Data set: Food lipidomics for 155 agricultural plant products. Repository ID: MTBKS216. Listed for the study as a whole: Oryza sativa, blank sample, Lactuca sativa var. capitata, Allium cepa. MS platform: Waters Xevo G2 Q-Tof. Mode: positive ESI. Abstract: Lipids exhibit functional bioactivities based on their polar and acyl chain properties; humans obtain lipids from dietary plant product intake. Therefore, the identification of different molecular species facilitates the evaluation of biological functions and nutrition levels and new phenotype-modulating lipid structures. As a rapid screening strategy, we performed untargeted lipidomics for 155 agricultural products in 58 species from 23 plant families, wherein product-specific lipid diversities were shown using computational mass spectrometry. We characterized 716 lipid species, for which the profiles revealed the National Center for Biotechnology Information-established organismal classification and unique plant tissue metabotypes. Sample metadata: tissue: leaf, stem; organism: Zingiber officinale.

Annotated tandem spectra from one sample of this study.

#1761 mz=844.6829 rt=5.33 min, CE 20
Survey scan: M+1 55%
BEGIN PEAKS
mass_to_charge:664.618 intensity:999 id:C46H80O2+•
mass_to_charge:682.630 intensity:970 id:C46H82O3+•
mass_to_charge:683.632 intensity:517 id:C46H83O3+
mass_to_charge:665.624 intensity:423
mass_to_charge:280.263 intensity:216 id:C18H34NO+
mass_to_charge:262.255 intensity:196
mass_to_charge:646.608 intensity:175 id:C46H78O+•
mass_to_charge:666.628 intensity:104
mass_to_charge:684.641 intensity:103 id:C46H84O3+•
mass_to_charge:298.276 intensity:95 id:C18H36NO2+
END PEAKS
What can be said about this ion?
Likely formula C48H93NO10 ([M+H]+, ion C48H94NO10+). Likely class: Sphingolipids.

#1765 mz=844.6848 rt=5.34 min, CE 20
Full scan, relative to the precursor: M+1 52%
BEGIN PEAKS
mass_to_charge:682.631 intensity:999 id:C42H84NO5+
mass_to_charge:664.625 intensity:704 id:C42H82NO4+
mass_to_charge:683.636 intensity:491
mass_to_charge:665.627 intensity:416 id:C46H81O2+
mass_to_charge:280.265 intensity:245 id:C18H34NO+
mass_to_charge:646.617 intensity:151 id:C42H80NO3+
mass_to_charge:262.252 intensity:150 id:C18H32N+
mass_to_charge:384.390 intensity:116
mass_to_charge:298.276 intensity:100 id:C18H36NO2+
mass_to_charge:664.585 intensity:88 id:C41H78NO5+
END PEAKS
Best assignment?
Likely formula C48H93NO10 ([M+H]+, ion C48H94NO10+). Likely class: Sphingolipids.

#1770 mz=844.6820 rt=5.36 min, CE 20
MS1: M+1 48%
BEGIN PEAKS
mass_to_charge:682.627 intensity:999 id:C46H82O3+•
mass_to_charge:664.619 intensity:937 id:C46H80O2+•
mass_to_charge:683.639 intensity:616
mass_to_charge:665.627 intensity:388 id:C46H81O2+
mass_to_charge:262.253 intensity:235 id:C18H32N+
mass_to_charge:280.265 intensity:116 id:C18H34NO+
mass_to_charge:660.607 intensity:102 id:C43H80O4+•
mass_to_charge:666.629 intensity:101
mass_to_charge:647.619 intensity:87
mass_to_charge:659.581 intensity:83 id:C39H79O7+
END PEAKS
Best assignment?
Likely formula C48H93NO10 ([M+H]+, ion C48H94NO10+). Likely class: Sphingolipids.

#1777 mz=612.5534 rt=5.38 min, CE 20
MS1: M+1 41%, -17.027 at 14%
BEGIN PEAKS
mass_to_charge:313.275 intensity:999 id:C19H37O3+
mass_to_charge:577.518 intensity:940 id:C37H69O4+ (H2O + NH3 lost)
mass_to_charge:339.289 intensity:874 id:C21H39O3+
mass_to_charge:575.493 intensity:267
mass_to_charge:340.293 intensity:193
mass_to_charge:578.504 intensity:157
mass_to_charge:265.249 intensity:129
mass_to_charge:314.277 intensity:126
mass_to_charge:240.223 intensity:121
mass_to_charge:179.180 intensity:99 id:C13H23+
END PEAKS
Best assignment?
Level 3: DG 16:0_18:1 | C37H70O5 | [M+NH4]+. Chain lengths come from the fragments; sn-positions and double-bond positions are open.

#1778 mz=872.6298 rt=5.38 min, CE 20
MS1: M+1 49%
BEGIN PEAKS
mass_to_charge:687.626 intensity:999 id:C45H83O4+
mass_to_charge:688.632 intensity:519
mass_to_charge:689.623 intensity:64 id:C41H86O5P+
mass_to_charge:593.248 intensity:49
mass_to_charge:593.283 intensity:49
mass_to_charge:533.246 intensity:38
END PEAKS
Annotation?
Composition C48H91NO10P+; not identified further. Likely class: Glycerophospholipids.

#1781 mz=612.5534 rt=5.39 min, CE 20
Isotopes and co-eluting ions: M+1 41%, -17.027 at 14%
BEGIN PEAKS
mass_to_charge:339.288 intensity:999 id:C21H39O3+
mass_to_charge:313.275 intensity:973 id:C19H37O3+
mass_to_charge:577.513 intensity:928
mass_to_charge:578.513 intensity:431 id:C36H68NO4+ (CH6O lost)
mass_to_charge:313.263 intensity:411
mass_to_charge:340.292 intensity:181
mass_to_charge:314.264 intensity:109
mass_to_charge:121.102 intensity:83 id:C9H13+
mass_to_charge:579.514 intensity:80
mass_to_charge:314.287 intensity:69
END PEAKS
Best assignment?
Composition C37H74NO5+; not identified further. Likely class: Glycerolipids.

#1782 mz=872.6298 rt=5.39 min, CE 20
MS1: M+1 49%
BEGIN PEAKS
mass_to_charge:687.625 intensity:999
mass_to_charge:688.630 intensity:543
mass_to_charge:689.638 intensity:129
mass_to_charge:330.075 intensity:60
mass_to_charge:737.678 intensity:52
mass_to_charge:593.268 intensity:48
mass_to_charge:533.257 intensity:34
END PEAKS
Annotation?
Composition C48H91NO10P+; not identified further. Likely class: Glycerophospholipids.

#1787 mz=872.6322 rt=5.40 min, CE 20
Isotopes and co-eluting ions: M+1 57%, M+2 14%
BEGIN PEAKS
mass_to_charge:687.625 intensity:999
mass_to_charge:688.625 intensity:540 id:C44H82NO4+
mass_to_charge:689.630 intensity:127
mass_to_charge:872.644 intensity:50 id:C48H91NO10P+ precursor
mass_to_charge:133.100 intensity:44
mass_to_charge:593.291 intensity:44
mass_to_charge:263.239 intensity:31
END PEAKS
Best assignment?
Fragments are those of a phosphatidylserine. Mass fits PS 42:2, C48H90NO10P, as [M+H]+. Only the total of carbons and double bonds is known.

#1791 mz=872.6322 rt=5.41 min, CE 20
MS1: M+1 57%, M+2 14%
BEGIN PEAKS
mass_to_charge:687.624 intensity:999
mass_to_charge:688.625 intensity:579 id:C44H82NO4+
mass_to_charge:689.640 intensity:74
mass_to_charge:872.635 intensity:58 id:C48H91NO10P+ precursor
mass_to_charge:689.613 intensity:50
END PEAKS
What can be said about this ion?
Lipid: PS 42:2 (C48H90NO10P, [M+H]+). Sum composition; the individual chains are not resolved.

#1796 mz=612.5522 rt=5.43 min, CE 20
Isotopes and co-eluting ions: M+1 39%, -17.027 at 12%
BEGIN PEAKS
mass_to_charge:339.290 intensity:999 id:C21H39O3+
mass_to_charge:313.273 intensity:923 id:C19H37O3+
mass_to_charge:577.517 intensity:540 id:C37H69O4+ (H2O + NH3 lost)
mass_to_charge:578.516 intensity:352 id:C36H68NO4+ (CH6O lost)
mass_to_charge:340.284 intensity:172 id:C20H38NO3+
mass_to_charge:340.301 intensity:160
mass_to_charge:314.278 intensity:157
mass_to_charge:109.102 intensity:58 id:C8H13+
mass_to_charge:240.246 intensity:45
mass_to_charge:579.445 intensity:45
END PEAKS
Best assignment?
Composition C37H74NO5+; not identified further. Likely class: Glycerolipids.

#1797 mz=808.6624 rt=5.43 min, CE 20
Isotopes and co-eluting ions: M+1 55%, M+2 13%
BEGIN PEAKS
mass_to_charge:262.252 intensity:999 id:C18H32N+
mass_to_charge:808.664 intensity:476 id:C48H90NO8+ precursor
mass_to_charge:628.607 intensity:360 id:C42H78NO2+
mass_to_charge:629.605 intensity:256
mass_to_charge:263.256 intensity:151
mass_to_charge:630.615 intensity:119 id:C42H80NO2+
mass_to_charge:250.255 intensity:69
mass_to_charge:646.602 intensity:62 id:C38H80NO6+
mass_to_charge:616.572 intensity:57
mass_to_charge:384.376 intensity:49
END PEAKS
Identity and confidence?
Composition C48H90NO8+; not identified further. Likely class: Sphingolipids.

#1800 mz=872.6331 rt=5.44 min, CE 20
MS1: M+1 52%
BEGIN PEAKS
mass_to_charge:687.626 intensity:999 id:C45H83O4+
mass_to_charge:688.627 intensity:440
mass_to_charge:689.640 intensity:86
mass_to_charge:872.630 intensity:42 id:C48H91NO10P+ precursor
mass_to_charge:593.241 intensity:35
mass_to_charge:689.677 intensity:32
END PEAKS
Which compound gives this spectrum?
Lipid: PS 42:2 (C48H90NO10P, [M+H]+). Sum composition; the individual chains are not resolved.

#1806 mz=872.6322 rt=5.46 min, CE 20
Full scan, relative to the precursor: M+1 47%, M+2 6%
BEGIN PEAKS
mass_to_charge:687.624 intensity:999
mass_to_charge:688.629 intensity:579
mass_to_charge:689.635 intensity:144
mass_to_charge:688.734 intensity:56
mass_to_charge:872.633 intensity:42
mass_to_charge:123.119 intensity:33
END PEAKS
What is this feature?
Fragments are those of a phosphatidylserine. Mass fits PS 42:2, C48H90NO10P, as [M+H]+. Sum composition; the individual chains are not resolved.

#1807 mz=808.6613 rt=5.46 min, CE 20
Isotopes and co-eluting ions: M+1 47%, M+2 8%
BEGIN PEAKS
mass_to_charge:262.255 intensity:999 id:C18H32N+
mass_to_charge:808.663 intensity:488 id:C48H90NO8+ precursor
mass_to_charge:628.600 intensity:319
mass_to_charge:263.265 intensity:268
mass_to_charge:629.604 intensity:147
mass_to_charge:263.253 intensity:134
mass_to_charge:647.616 intensity:75 id:C46H79O+
mass_to_charge:646.620 intensity:69
mass_to_charge:280.260 intensity:69
mass_to_charge:628.568 intensity:61 id:C41H74NO3+
END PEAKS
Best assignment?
Composition C48H90NO8+; not identified further. Likely class: Sphingolipids.

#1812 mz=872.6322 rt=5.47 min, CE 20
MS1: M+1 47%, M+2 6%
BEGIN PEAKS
mass_to_charge:687.630 intensity:999 id:C45H83O4+
mass_to_charge:688.631 intensity:580
mass_to_charge:689.634 intensity:122
mass_to_charge:872.639 intensity:62 id:C48H91NO10P+ precursor
mass_to_charge:425.384 intensity:51
mass_to_charge:584.437 intensity:30
END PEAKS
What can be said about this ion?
phosphatidylserine; PS 42:2; C48H90NO10P; [M+H]+.

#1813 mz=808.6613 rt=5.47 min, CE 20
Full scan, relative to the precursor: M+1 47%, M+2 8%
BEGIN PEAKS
mass_to_charge:262.251 intensity:999 id:C18H32N+
mass_to_charge:808.662 intensity:353 id:C48H90NO8+ precursor
mass_to_charge:628.593 intensity:282 id:C46H76+•
mass_to_charge:246.231 intensity:182
mass_to_charge:263.255 intensity:170
mass_to_charge:630.608 intensity:144 id:C46H78+•
mass_to_charge:629.616 intensity:134
mass_to_charge:631.619 intensity:129 id:C46H79+
mass_to_charge:250.248 intensity:110
mass_to_charge:646.620 intensity:73
END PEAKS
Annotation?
Likely formula C48H89NO8 ([M+H]+, ion C48H90NO8+). Likely class: Sphingolipids.

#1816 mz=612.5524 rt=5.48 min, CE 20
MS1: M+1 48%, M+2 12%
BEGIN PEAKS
mass_to_charge:339.290 intensity:999 id:C21H39O3+
mass_to_charge:313.272 intensity:484 id:C19H37O3+
mass_to_charge:578.513 intensity:461 id:C36H68NO4+ (CH6O lost)
mass_to_charge:577.501 intensity:313
mass_to_charge:578.538 intensity:191
mass_to_charge:577.546 intensity:183
mass_to_charge:245.187 intensity:122
mass_to_charge:149.130 intensity:103
mass_to_charge:109.105 intensity:99
mass_to_charge:258.253 intensity:95
END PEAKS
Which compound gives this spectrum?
Composition C37H74NO5+; not identified further. Likely class: Glycerolipids.

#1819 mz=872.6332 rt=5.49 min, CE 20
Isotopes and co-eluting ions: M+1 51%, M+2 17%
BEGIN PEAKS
mass_to_charge:687.622 intensity:999
mass_to_charge:688.626 intensity:538 id:C44H82NO4+
mass_to_charge:689.628 intensity:145
mass_to_charge:593.257 intensity:46
mass_to_charge:123.119 intensity:38
END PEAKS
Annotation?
Likely formula C48H90NO10P ([M+H]+, ion C48H91NO10P+). Likely class: Glycerophospholipids.

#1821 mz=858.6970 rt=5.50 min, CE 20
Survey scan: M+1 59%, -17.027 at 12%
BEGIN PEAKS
mass_to_charge:696.649 intensity:999 id:C43H86NO5+
mass_to_charge:678.631 intensity:789 id:C47H82O2+•
mass_to_charge:697.658 intensity:478
mass_to_charge:679.630 intensity:451 id:C46H81NO2+•
mass_to_charge:262.253 intensity:211 id:C18H32N+
mass_to_charge:280.263 intensity:205 id:C18H34NO+
mass_to_charge:660.627 intensity:195 id:C43H82NO3+
mass_to_charge:698.657 intensity:131 id:C47H86O3+•
mass_to_charge:245.238 intensity:89
mass_to_charge:298.274 intensity:85 id:C18H36NO2+
END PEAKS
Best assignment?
Likely formula C49H95NO10 ([M+H]+, ion C49H96NO10+). Likely class: Sphingolipids.

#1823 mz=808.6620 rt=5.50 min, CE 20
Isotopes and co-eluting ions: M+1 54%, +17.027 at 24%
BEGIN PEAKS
mass_to_charge:262.252 intensity:999 id:C18H32N+
mass_to_charge:808.667 intensity:649 id:C48H90NO8+ precursor
mass_to_charge:628.604 intensity:274 id:C42H78NO2+
mass_to_charge:629.618 intensity:171
mass_to_charge:667.534 intensity:144 id:C39H73NO7+•
mass_to_charge:263.254 intensity:118
mass_to_charge:630.607 intensity:90 id:C38H80NO5+
mass_to_charge:646.601 intensity:82 id:C38H80NO6+
mass_to_charge:245.223 intensity:67
mass_to_charge:280.267 intensity:66
END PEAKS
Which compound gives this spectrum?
Likely formula C48H89NO8 ([M+H]+, ion C48H90NO8+). Likely class: Sphingolipids.

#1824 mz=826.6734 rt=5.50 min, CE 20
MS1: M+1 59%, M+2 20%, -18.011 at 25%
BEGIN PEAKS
mass_to_charge:262.253 intensity:999 id:C18H32N+
mass_to_charge:646.604 intensity:403 id:C46H78O+•
mass_to_charge:808.644 intensity:328 id:C48H88O9+•
mass_to_charge:628.611 intensity:264
mass_to_charge:647.603 intensity:262 id:C45H77NO+•
mass_to_charge:809.673 intensity:227 id:C48H91NO8+•
mass_to_charge:263.260 intensity:190
mass_to_charge:629.596 intensity:183
mass_to_charge:628.579 intensity:163 id:C42H76O3+•
mass_to_charge:630.622 intensity:99 id:C42H80NO2+
END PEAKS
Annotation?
Likely formula C48H91NO9 ([M+H]+, ion C48H92NO9+). Likely class: Sphingolipids.

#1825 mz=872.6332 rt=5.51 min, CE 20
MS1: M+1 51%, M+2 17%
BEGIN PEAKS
mass_to_charge:687.623 intensity:999
mass_to_charge:688.635 intensity:501 id:C41H87NO4P+
mass_to_charge:689.633 intensity:123
mass_to_charge:350.269 intensity:46 id:C21H36NO3+
mass_to_charge:687.753 intensity:33
END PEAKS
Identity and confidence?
phosphatidylserine; PS 42:2; C48H90NO10P; [M+H]+. Sum composition; the individual chains are not resolved.

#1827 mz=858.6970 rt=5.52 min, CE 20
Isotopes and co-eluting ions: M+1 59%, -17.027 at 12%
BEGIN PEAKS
mass_to_charge:696.650 intensity:999 id:C43H86NO5+
mass_to_charge:678.637 intensity:848 id:C43H84NO4+
mass_to_charge:697.649 intensity:541 id:C47H85O3+
mass_to_charge:679.645 intensity:494
mass_to_charge:262.251 intensity:311
mass_to_charge:298.264 intensity:217 id:C22H34+•
mass_to_charge:280.264 intensity:169 id:C18H34NO+
mass_to_charge:673.609 intensity:103
mass_to_charge:660.619 intensity:103 id:C47H80O+•
mass_to_charge:698.661 intensity:94 id:C43H88NO5+
END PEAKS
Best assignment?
Likely formula C49H95NO10 ([M+H]+, ion C49H96NO10+). Likely class: Sphingolipids.

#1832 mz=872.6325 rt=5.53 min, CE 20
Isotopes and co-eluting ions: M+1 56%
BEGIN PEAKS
mass_to_charge:687.625 intensity:999
mass_to_charge:688.633 intensity:668 id:C41H87NO4P+
mass_to_charge:689.624 intensity:150
mass_to_charge:593.290 intensity:139
mass_to_charge:689.667 intensity:71
mass_to_charge:561.251 intensity:64
mass_to_charge:533.253 intensity:44 id:C25H42O10P+
mass_to_charge:533.272 intensity:40
mass_to_charge:594.280 intensity:39
mass_to_charge:263.240 intensity:33
END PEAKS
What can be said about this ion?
PS 42:2, C48H90NO10P, [M+H]+; phosphatidylserine by its class-specific fragments. Only the total of carbons and double bonds is known.

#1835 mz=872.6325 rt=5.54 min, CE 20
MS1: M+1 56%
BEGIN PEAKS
mass_to_charge:687.626 intensity:999 id:C45H83O4+
mass_to_charge:688.635 intensity:372 id:C41H87NO4P+
mass_to_charge:688.611 intensity:162
mass_to_charge:689.645 intensity:95 id:C45H85O4+
mass_to_charge:593.275 intensity:90
mass_to_charge:534.208 intensity:35
mass_to_charge:109.101 intensity:34
END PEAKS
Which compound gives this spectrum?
phosphatidylserine; PS 42:2; C48H90NO10P; [M+H]+.

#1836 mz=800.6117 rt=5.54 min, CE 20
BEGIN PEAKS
mass_to_charge:659.597 intensity:999 id:C43H79O4+
mass_to_charge:660.590 intensity:534 id:C42H78NO4+
mass_to_charge:661.605 intensity:119
mass_to_charge:109.097 intensity:51
mass_to_charge:800.617 intensity:38 id:C45H87NO8P+ precursor
mass_to_charge:263.236 intensity:35
mass_to_charge:662.578 intensity:33
END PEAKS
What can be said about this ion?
Lipid: PE 40:2 (C45H86NO8P, [M+H]+).

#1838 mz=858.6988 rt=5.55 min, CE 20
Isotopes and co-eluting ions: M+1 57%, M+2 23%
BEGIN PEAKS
mass_to_charge:696.647 intensity:999 id:C43H86NO5+
mass_to_charge:678.638 intensity:779 id:C43H84NO4+
mass_to_charge:697.654 intensity:414
mass_to_charge:679.630 intensity:206 id:C46H81NO2+•
mass_to_charge:262.255 intensity:205 id:C18H32N+
mass_to_charge:298.277 intensity:140
mass_to_charge:280.261 intensity:123
mass_to_charge:398.384 intensity:105
mass_to_charge:679.600 intensity:93 id:C46H79O3+
mass_to_charge:674.611 intensity:90
END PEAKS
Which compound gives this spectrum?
Likely formula C49H95NO10 ([M+H]+, ion C49H96NO10+). Likely class: Sphingolipids.

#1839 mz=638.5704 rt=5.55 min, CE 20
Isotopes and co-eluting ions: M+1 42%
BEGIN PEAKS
mass_to_charge:341.305 intensity:999 id:C21H41O3+
mass_to_charge:337.273 intensity:963 id:C21H37O3+
mass_to_charge:603.538 intensity:548 id:C39H71O4+ (H2O + NH3 lost)
mass_to_charge:342.307 intensity:395
mass_to_charge:338.277 intensity:229
mass_to_charge:263.231 intensity:159
mass_to_charge:604.532 intensity:133 id:C38H70NO4+ (CH6O lost)
mass_to_charge:109.103 intensity:73
mass_to_charge:121.104 intensity:71
mass_to_charge:151.148 intensity:70 id:C11H19+
END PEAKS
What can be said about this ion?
DG 18:0_18:2, C39H72O5, [M+NH4]+; diacylglycerol by its class-specific fragments. Double-bond positions are not determined.

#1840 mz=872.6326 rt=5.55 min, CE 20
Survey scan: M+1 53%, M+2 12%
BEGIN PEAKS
mass_to_charge:687.629 intensity:999 id:C45H83O4+
mass_to_charge:688.630 intensity:814
mass_to_charge:277.213 intensity:255
mass_to_charge:593.269 intensity:150
mass_to_charge:689.635 intensity:144
mass_to_charge:594.267 intensity:57
mass_to_charge:533.250 intensity:39
mass_to_charge:689.681 intensity:37
mass_to_charge:425.389 intensity:37
mass_to_charge:594.246 intensity:35
END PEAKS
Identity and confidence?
phosphatidylserine; PS 42:2; C48H90NO10P; [M+H]+.

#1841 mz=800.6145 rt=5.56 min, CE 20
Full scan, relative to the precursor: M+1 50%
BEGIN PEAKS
mass_to_charge:659.596 intensity:999 id:C43H79O4+
mass_to_charge:660.597 intensity:510
mass_to_charge:661.610 intensity:70 id:C43H81O4+
mass_to_charge:800.606 intensity:52
mass_to_charge:337.275 intensity:33
END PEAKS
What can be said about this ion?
Lipid: PE 40:2 (C45H86NO8P, [M+H]+). Only the total of carbons and double bonds is known.
